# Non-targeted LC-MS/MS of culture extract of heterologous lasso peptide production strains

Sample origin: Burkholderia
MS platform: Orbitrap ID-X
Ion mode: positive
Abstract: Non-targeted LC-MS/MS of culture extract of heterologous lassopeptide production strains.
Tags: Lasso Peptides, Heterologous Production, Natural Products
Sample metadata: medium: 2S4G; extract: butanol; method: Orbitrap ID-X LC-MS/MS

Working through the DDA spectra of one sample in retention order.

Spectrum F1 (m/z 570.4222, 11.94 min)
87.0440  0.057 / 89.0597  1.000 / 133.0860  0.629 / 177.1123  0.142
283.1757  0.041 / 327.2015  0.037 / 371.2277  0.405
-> Likely formula C28H56O10 ([M+NH4]+, ion C28H60NO10+). (p = 0.98).
Peak assignments: 87.0440 C4H7O2+; 89.0597 C4H9O2+; 133.0860 C6H13O3+; 177.1123 C8H17O4+; 283.1757 C12H27O7+; 371.2277 C16H35O9+

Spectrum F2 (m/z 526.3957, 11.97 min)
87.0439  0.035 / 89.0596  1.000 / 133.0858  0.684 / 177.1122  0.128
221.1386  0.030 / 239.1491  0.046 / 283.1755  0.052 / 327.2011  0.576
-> Likely formula C26H52O9 ([M+NH4]+, ion C26H56NO9+). (p = 0.98).
Peak assignments: 89.0596 C4H9O2+; 133.0858 C6H13O3+; 177.1122 C8H17O4+; 239.1491 C10H23O6+; 283.1755 C12H27O7+; 327.2011 C14H31O8+

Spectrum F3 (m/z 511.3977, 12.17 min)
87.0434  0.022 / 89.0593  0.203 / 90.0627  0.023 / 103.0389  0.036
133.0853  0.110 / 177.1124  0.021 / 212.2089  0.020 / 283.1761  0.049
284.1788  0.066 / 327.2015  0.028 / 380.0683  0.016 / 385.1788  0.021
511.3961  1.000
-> Likely formula C28H56O6 ([M+Na]+, ion C28H56NaO6+). Class: Organooxygen compounds. This ion alone may not settle the call. (p = 0.91).
Peak assignments: 87.0434 C4H7O2+; 103.0389 C4H7O3+; 511.3961 C28H56NaO6+ (precursor)

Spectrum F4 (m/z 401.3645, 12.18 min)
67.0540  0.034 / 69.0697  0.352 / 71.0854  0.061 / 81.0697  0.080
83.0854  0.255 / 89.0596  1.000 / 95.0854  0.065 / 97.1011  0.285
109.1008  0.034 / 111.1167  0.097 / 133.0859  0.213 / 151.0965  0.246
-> Likely formula C24H48O4 ([M+H]+, ion C24H49O4+). (p = 0.98).
Peak assignments: 69.0697 C5H9+; 71.0854 C5H11+; 81.0697 C6H9+; 83.0854 C6H11+; 95.0854 C7H11+; 97.1011 C7H13+; 111.1167 C8H15+; 151.0965 C6H15O4+
Chance of each structure for C24H48O4 [M+H]+: 2-[2-[2-[(Z)-octadec-9-enoxy]ethoxy]ethoxy]ethanol, CCCCCCCCC=CCCCCCCCCOCCOCCOCCO (0.47); none of these (0.53)

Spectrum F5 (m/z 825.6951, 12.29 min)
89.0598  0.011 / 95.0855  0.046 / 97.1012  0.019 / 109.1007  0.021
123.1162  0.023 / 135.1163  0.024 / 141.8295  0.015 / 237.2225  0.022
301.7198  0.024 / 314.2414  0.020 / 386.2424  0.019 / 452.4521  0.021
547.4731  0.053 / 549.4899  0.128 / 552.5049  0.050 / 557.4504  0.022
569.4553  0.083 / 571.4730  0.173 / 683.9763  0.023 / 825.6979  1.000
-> Likely formula C51H94O6 ([M+Na]+, ion C51H94NaO6+). (p = 0.92).
Peak assignments: 95.0855 C7H11+; 97.1012 C7H13+; 109.1007 C8H13+; 123.1162 C9H15+; 135.1163 C10H15+; 386.2424 C22H35NaO4+•; 547.4731 C35H63O4+; 549.4899 C35H65O4+; 569.4553 C35H62NaO4+; 571.4730 C37H63O4+; 825.6979 C51H94NaO6+ (precursor)

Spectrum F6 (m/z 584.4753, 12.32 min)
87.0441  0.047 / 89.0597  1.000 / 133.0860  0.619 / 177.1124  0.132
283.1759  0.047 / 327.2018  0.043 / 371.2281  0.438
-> Likely formula C30H62O9 ([M+NH4]+, ion C30H66NO9+). Class: Organooxygen compounds. (p = 0.96).
Peak assignments: 87.0441 C4H7O2+; 89.0597 C4H9O2+; 133.0860 C6H13O3+; 177.1124 C8H17O4+; 283.1759 C12H27O7+; 327.2018 C14H31O8+; 371.2281 C16H35O9+
Chance of each structure for C30H62O9 [M+NH4]+: CCCCCCCCCCCCCCOCCOCCOCCOCCOCCOCCOCCOCCO (0.56); none of these (0.44)

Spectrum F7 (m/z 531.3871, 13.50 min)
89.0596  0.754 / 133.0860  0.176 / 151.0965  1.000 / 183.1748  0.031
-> Likely formula C27H56O8 ([M+Na]+, ion C27H56NaO8+). Class: Organooxygen compounds. This ion alone may not settle the call. (p = 0.91).
Peak assignments: 151.0965 C6H15O4+

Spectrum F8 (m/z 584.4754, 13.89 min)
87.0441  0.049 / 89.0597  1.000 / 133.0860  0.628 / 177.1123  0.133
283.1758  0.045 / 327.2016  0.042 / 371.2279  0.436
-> Likely formula C30H62O9 ([M+NH4]+, ion C30H66NO9+). Class: Organooxygen compounds. (p = 0.96).
Peak assignments: 87.0441 C4H7O2+; 89.0597 C4H9O2+; 133.0860 C6H13O3+; 177.1123 C8H17O4+; 283.1758 C12H27O7+; 327.2016 C14H31O8+; 371.2279 C16H35O9+
Chance of each structure for C30H62O9 [M+NH4]+: CCCCCCCCCCCCCCOCCOCCOCCOCCOCCOCCOCCOCCO (0.56); none of these (0.44)
